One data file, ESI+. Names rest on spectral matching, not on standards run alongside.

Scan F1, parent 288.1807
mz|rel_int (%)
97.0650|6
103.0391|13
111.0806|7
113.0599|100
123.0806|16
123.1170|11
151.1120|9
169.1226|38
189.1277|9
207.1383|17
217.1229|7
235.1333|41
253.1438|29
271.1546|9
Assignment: Fragment formulas: 253.1438 C14H21O4+, 235.1333 C14H19O3+, 169.1226 C10H17O2+, 113.0599 C6H9O2+. Composition C14H26NO5+; not identified further. Confidence 1.00. RT = 4.6 min

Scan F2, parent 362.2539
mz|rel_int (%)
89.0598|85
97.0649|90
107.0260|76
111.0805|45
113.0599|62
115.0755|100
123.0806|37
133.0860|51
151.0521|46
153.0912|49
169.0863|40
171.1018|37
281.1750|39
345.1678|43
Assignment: Main product ions: 115.0755 C6H11O2+, 97.0649 C6H9O+, 89.0598 C4H9O2+. Likely formula C18H32O6 ([M+NH4]+, ion C18H36NO6+). Confidence 0.95. RT = 4.7 min

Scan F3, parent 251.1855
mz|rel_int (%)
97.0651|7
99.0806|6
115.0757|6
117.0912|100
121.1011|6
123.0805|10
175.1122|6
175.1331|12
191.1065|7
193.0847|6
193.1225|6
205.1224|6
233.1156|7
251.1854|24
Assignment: Fragment formulas: 175.1331 C9H19O3+, 117.0912 C6H13O2+, 115.0757 C6H11O2+, 99.0806 C6H11O+, 97.0651 C6H9O+. Likely formula C12H26O5 ([M+H]+, ion C12H27O5+). Class: Organooxygen compounds. Confidence 0.97. RT = 4.5 min.
Ranked candidates for C12H26O5 [M+H]+: 0.16 Tetrapropylene glycol, CC(O)COC(C)COC(C)COC(C)CO | 0.07 3-[3-[3-(3-hydroxypropoxy)propoxy]propoxy]propan-1-ol, OCCCOCCCOCCCOCCCO | 0.06 CC(O)COC(C)COCC(C)OCC(C)O | 0.04 CC(O)COCC(C)OC(C)COCC(C)O | 0.67 not listed

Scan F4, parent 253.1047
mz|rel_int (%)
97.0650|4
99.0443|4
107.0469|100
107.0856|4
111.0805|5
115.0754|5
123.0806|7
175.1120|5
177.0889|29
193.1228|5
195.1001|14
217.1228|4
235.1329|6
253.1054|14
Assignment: Likely formula C11H18O5 ([M+Na]+, ion C11H18NaO5+). This ion alone may not settle the call. Confidence 0.90. RT = 4.7 min

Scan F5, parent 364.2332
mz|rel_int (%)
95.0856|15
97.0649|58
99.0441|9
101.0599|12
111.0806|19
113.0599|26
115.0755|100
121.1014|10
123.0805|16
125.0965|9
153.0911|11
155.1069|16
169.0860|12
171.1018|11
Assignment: Peaks explained: 115.0755 C6H11O2+, 97.0649 C6H9O+. Likely formula C17H30O7 ([M+NH4]+, ion C17H34NO7+). Confidence 0.98. RT = 4.4 min

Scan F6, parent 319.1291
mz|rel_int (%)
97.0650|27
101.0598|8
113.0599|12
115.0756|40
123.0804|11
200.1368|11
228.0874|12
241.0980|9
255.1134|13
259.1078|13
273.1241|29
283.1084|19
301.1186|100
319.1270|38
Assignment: Fragment formulas: 301.1186 C16H17N2O4+, 273.1241 C15H17N2O3+, 115.0756 C6H11O2+, 97.0650 C6H9O+. Likely formula C16H18N2O5 ([M+H]+, ion C16H19N2O5+). Confidence 0.84. RT = 4.6 min

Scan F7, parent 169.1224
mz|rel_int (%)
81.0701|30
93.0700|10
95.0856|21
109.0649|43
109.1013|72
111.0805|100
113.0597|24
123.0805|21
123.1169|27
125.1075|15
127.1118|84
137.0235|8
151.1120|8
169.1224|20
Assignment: Fragment formulas: 127.1118 C8H15O+, 111.0805 C7H11O+, 109.1013 C8H13+, 109.0649 C7H9O+. Composition C10H17O2+; not identified further. Confidence 1.00. RT = 4.5 min

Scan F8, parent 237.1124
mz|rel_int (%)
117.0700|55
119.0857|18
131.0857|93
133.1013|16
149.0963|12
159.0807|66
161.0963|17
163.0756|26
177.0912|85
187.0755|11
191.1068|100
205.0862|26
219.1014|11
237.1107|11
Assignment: Main product ions: 191.1068 C12H15O2+, 177.0912 C11H13O2+, 159.0807 C11H11O+, 131.0857 C10H11+. Composition C13H17O4+; not identified further. Confidence 1.00. RT = 4.4 min

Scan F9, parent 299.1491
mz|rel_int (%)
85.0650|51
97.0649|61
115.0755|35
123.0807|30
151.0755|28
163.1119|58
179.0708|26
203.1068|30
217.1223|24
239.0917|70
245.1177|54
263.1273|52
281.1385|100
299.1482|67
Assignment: Fragments: 281.1385 C15H21O5+, 263.1273 C15H19O4+, 245.1177 C15H17O3+, 239.0917 C12H15O5+, 163.1119 C11H15O+, 97.0649 C6H9O+. Likely formula C15H22O6 ([M+H]+, ion C15H23O6+). Confidence 0.84. RT = 4.3 min

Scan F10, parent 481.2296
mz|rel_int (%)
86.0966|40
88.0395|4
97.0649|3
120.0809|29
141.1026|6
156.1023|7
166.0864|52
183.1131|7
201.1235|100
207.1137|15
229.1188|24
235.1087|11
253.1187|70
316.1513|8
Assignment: Assigned ions: 253.1187 C12H17N2O4+, 201.1235 C9H17N2O3+. Likely formula C22H32N4O8 ([M+H]+, ion C22H33N4O8+). Class: Polypeptides. Confidence 0.97. RT = 4.4 min.
Ranked candidates for C22H32N4O8 [M+H]+: 0.08 CC(C)CC(NC(=O)C(N)CC(=O)O)C(=O)NC(CO)C(=O)NC(Cc1ccccc1)C(=O)O (in silico) | 0.06 CCC(C)C(NC(=O)C(N)CC(=O)O)C(=O)NC(CO)C(=O)NC(Cc1ccccc1)C(=O)O (in silico) | 0.86 not listed

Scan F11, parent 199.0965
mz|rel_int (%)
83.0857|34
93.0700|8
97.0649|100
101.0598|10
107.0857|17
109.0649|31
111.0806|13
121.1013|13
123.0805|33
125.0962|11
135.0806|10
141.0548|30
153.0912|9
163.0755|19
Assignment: Assigned ions: 163.0755 C10H11O2+, 141.0548 C7H9O3+, 109.0649 C7H9O+, 107.0857 C8H11+, 97.0649 C6H9O+, 83.0857 C6H11+. Composition C10H15O4+; not identified further. Confidence 1.00. RT = 4.7 min

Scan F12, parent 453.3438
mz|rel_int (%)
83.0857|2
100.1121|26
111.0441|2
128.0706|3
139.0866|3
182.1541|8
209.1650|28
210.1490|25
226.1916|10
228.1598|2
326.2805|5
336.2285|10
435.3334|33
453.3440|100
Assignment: Peaks explained: 435.3334 C24H43N4O3+, 209.1650 C12H21N2O+, 100.1121 C6H14N+. Composition C24H45N4O4+; not identified further. Class: Lactams. Confidence 1.00. RT = 4.5 min

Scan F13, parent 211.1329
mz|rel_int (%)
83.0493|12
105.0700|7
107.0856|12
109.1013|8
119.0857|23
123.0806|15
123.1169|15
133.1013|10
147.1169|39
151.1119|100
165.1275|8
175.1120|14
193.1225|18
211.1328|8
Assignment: Main product ions: 193.1225 C12H17O2+, 151.1119 C10H15O+, 147.1169 C11H15+, 119.0857 C9H11+. Composition C12H19O3+; not identified further. Confidence 1.00. RT = 4.5 min

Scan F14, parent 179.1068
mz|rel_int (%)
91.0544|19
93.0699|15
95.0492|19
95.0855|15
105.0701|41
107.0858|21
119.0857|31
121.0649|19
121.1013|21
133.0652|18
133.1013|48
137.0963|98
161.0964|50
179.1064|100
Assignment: Peaks explained: 161.0964 C11H13O+, 105.0701 C8H9+. Composition C11H15O2+; not identified further. Confidence 1.00. RT = 4.4 min

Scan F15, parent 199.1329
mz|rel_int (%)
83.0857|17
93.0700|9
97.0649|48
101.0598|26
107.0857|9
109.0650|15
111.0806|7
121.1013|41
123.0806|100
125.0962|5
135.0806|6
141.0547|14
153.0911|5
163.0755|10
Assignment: Assigned ions: 141.0547 C7H9O3+, 109.0650 C7H9O+, 101.0598 C5H9O2+, 97.0649 C6H9O+, 93.0700 C7H9+, 83.0857 C6H11+. Composition C11H19O3+; not identified further. Confidence 1.00. RT = 4.6 min

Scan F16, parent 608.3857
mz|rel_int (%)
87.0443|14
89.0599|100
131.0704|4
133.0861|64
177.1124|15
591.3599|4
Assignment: Fragment formulas: 177.1124 C8H17O4+, 89.0599 C4H9O2+, 87.0443 C4H7O2+. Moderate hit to HO-PEG13-OH, OCCOCCOCCOCCOCCOCCOCCOCCOCCOCCOCCOCCOCCO; C26H54O14 as [M+NH4]+. The formula is firmer than the structure. RT = 4.4 min

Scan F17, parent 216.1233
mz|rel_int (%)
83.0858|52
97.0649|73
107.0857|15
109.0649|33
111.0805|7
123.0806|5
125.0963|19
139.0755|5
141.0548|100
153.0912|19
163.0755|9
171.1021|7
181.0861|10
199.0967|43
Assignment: Main product ions: 141.0548 C7H9O3+, 97.0649 C6H9O+, 83.0858 C6H11+. Likely formula C10H14O4 ([M+NH4]+, ion C10H18NO4+). Confidence 0.98. RT = 4.7 min

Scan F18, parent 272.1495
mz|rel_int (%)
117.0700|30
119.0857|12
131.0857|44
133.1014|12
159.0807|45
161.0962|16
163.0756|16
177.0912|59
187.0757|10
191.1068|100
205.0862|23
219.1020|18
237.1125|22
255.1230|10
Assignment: Assigned ions: 191.1068 C12H15O2+, 177.0912 C11H13O2+, 159.0807 C11H11O+. Likely formula C13H18O5 ([M+NH4]+, ion C13H22NO5+). Confidence 0.98. RT = 4.4 min

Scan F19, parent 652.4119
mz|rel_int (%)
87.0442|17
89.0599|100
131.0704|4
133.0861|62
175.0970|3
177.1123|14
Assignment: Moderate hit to HO-PEG14-OH, OCCOCCOCCOCCOCCOCCOCCOCCOCCOCCOCCOCCOCCOCCO; C28H58O15 as [M+NH4]+. The formula is firmer than the structure. RT = 4.5 min

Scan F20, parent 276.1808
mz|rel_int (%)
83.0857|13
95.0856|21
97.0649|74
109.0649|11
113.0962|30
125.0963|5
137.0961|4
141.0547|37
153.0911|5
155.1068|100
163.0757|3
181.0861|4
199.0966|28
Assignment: Fragments: 155.1068 C9H15O2+, 141.0547 C7H9O3+, 97.0649 C6H9O+. Likely formula C13H22O5 ([M+NH4]+, ion C13H26NO5+). Confidence 0.94. RT = 4.7 min

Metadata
Organism or sample type: Pseudo-nitzschia cuspidata
Instrument: Q Exactive
Treatment: jasmonic acid
Method: Q Exactive
Project: 220420 PcuspJA EnvMetabOrbi
Tags: Ocean
Repository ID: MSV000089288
